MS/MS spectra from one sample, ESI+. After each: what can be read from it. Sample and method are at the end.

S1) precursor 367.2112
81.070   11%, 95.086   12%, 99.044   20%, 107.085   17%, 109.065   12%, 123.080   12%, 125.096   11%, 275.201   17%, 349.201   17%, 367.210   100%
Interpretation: Ion formula probably C20H31O6+. Confidence 0.74. Retention 3.8 min.
Assigned peaks: 81.070 C6H9+; 95.086 C7H11+; 99.044 C5H7O2+; 107.085 C8H11+; 109.065 C7H9O+; 275.201 C18H27O2+ (loss of C2H4O4); 349.201 C20H29O5+ (loss of H2O); 367.210 precursor

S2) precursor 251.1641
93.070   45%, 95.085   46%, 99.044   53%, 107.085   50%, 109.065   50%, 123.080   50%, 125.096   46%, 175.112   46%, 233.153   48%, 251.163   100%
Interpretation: Ion C15H23O3+, likely [M+H]+ of C15H22O3; structure open. Confidence 0.79. Retention 3.7 min.
Assigned peaks: 93.070 C7H9+ (loss of C8H14O3); 95.085 C7H11+ (loss of C8H12O3); 99.044 C5H7O2+ (loss of C10H16O); 107.085 C8H11+ (loss of C7H12O3); 109.065 C7H9O+ (loss of C8H14O2); 175.112 C12H15O+ (loss of C3H8O2); 233.153 C15H21O2+ (loss of H2O); 251.163 precursor

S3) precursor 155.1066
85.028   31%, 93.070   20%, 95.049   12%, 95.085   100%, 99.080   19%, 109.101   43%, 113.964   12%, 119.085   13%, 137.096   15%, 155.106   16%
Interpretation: The ion is C9H15O2+. Confidence 1.00. Retention 3.8 min.
Assigned peaks: 85.028 C4H5O2+ (loss of C5H10); 93.070 C7H9+ (loss of C2H6O2); 95.049 C6H7O+ (loss of C3H8O); 95.085 C7H11+ (loss of C2H4O2); 99.080 C6H11O+ (loss of C3H4O); 109.101 C8H13+ (loss of CH2O2); 119.085 C9H11+ (loss of 2 H2O); 137.096 C9H13O+ (loss of H2O); 155.106 precursor

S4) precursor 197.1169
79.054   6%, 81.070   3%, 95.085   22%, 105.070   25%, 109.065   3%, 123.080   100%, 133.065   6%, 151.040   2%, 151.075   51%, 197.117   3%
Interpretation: The ion is C11H17O3+. Confidence 1.00. Retention 3.8 min.
Assigned peaks: 79.054 C6H7+ (loss of C5H10O3); 95.085 C7H11+ (loss of C4H6O3); 105.070 C8H9+ (loss of C3H8O3); 133.065 C9H9O+ (loss of C2H8O2); 151.075 C9H11O2+ (loss of C2H6O); 197.117 precursor

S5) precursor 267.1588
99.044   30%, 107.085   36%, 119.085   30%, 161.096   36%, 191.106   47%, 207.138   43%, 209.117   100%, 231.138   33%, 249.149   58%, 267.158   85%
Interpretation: The ion is C15H23O4+. Confidence 1.00. Retention 3.7 min.
Assigned peaks: 99.044 C5H7O2+ (loss of C10H16O2); 107.085 C8H11+ (loss of C7H12O4); 119.085 C9H11+ (loss of C6H12O4); 161.096 C11H13O+ (loss of C4H10O3); 191.106 C12H15O2+ (loss of C3H8O2); 207.138 C13H19O2+ (loss of C2H4O2); 209.117 C12H17O3+ (loss of C3H6O); 231.138 C15H19O2+ (loss of 2 H2O); 249.149 C15H21O3+ (loss of H2O); 267.158 precursor

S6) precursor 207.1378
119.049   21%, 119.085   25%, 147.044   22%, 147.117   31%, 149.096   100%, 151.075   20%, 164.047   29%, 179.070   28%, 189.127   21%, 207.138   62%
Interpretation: The ion is C13H19O2+. Confidence 0.99. Retention 3.8 min.
Assigned peaks: 119.049 C8H7O+ (loss of C5H12O); 119.085 C9H11+ (loss of C4H8O2); 147.117 C11H15+ (loss of C2H4O2); 149.096 C10H13O+ (loss of C3H6O); 151.075 C9H11O2+ (loss of C4H8); 189.127 C13H17O+ (loss of H2O); 207.138 precursor

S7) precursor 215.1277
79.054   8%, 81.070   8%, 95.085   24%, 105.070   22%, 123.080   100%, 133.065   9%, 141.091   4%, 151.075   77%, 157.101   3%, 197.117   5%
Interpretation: The ion is C11H19O4+. May be an in-source fragment. Confidence 1.00. Retention 3.8 min.
Assigned peaks: 79.054 C6H7+ (loss of C5H12O4); 81.070 C6H9+ (loss of C5H10O4); 95.085 C7H11+ (loss of C4H8O4); 105.070 C8H9+ (loss of C3H10O4); 133.065 C9H9O+ (loss of C2H10O3); 141.091 C8H13O2+ (loss of C3H6O2); 151.075 C9H11O2+ (loss of C2H8O2); 197.117 C11H17O3+ (loss of H2O)

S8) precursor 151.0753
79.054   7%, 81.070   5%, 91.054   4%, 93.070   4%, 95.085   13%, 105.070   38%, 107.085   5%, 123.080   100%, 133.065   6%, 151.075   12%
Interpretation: The ion is C9H11O2+. Confidence 1.00. Retention 3.8 min.
Assigned peaks: 79.054 C6H7+ (loss of C3H4O2); 81.070 C6H9+ (loss of C3H2O2); 93.070 C7H9+ (loss of C2H2O2); 95.085 C7H11+ (loss of C2O2); 105.070 C8H9+ (loss of CH2O2); 107.085 C8H11+ (loss of CO2); 133.065 C9H9O+ (loss of H2O); 151.075 precursor

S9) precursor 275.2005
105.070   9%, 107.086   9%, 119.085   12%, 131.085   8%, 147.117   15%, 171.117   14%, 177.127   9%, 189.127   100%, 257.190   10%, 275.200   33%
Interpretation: The ion is C18H27O2+. Confidence 1.00. Retention 3.7 min.
Assigned peaks: 105.070 C8H9+ (loss of C10H18O2); 107.086 C8H11+ (loss of C10H16O2); 119.085 C9H11+ (loss of C9H16O2); 131.085 C10H11+ (loss of C8H16O2); 147.117 C11H15+ (loss of C7H12O2); 171.117 C13H15+ (loss of C5H12O2); 177.127 C12H17O+ (loss of C6H10O); 189.127 C13H17O+ (loss of C5H10O); 257.190 C18H25O+ (loss of H2O); 275.200 precursor

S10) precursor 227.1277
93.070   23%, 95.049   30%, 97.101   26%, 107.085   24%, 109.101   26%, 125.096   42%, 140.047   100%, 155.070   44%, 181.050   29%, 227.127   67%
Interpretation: The ion is C12H19O4+. Confidence 0.99. Retention 3.7 min.
Assigned peaks: 93.070 C7H9+ (loss of C5H10O4); 95.049 C6H7O+ (loss of C6H12O3); 97.101 C7H13+ (loss of C5H6O4); 107.085 C8H11+ (loss of C4H8O4); 109.101 C8H13+ (loss of C4H6O4); 140.047 C7H8O3+•; 155.070 C8H11O3+ (loss of C4H8O); 227.127 precursor

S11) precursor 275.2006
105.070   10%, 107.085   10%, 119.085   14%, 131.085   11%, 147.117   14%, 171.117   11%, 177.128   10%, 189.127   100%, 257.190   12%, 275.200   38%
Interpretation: The ion is C18H27O2+. Confidence 1.00. Retention 3.8 min.
Assigned peaks: 105.070 C8H9+ (loss of C10H18O2); 107.085 C8H11+ (loss of C10H16O2); 119.085 C9H11+ (loss of C9H16O2); 131.085 C10H11+ (loss of C8H16O2); 147.117 C11H15+ (loss of C7H12O2); 171.117 C13H15+ (loss of C5H12O2); 177.128 C12H17O+ (loss of C6H10O); 189.127 C13H17O+ (loss of C5H10O); 257.190 C18H25O+ (loss of H2O); 275.200 precursor

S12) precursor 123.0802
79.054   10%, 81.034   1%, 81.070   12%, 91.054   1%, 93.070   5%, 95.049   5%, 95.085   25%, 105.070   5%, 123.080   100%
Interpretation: The ion is C8H11O+. Confidence 1.00. Retention 3.8 min.
Assigned peaks: 79.054 C6H7+ (loss of C2H4O); 81.070 C6H9+ (loss of C2H2O); 93.070 C7H9+ (loss of CH2O); 95.049 C6H7O+ (loss of C2H4); 95.085 C7H11+ (loss of CO); 105.070 C8H9+ (loss of H2O)

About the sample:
Organism listed for the study: Homo sapiens
Instrument: Q Exactive
Study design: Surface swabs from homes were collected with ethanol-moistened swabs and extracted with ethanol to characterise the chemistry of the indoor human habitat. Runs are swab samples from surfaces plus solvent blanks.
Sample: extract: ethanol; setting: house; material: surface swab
Study: Homechem LCMS data
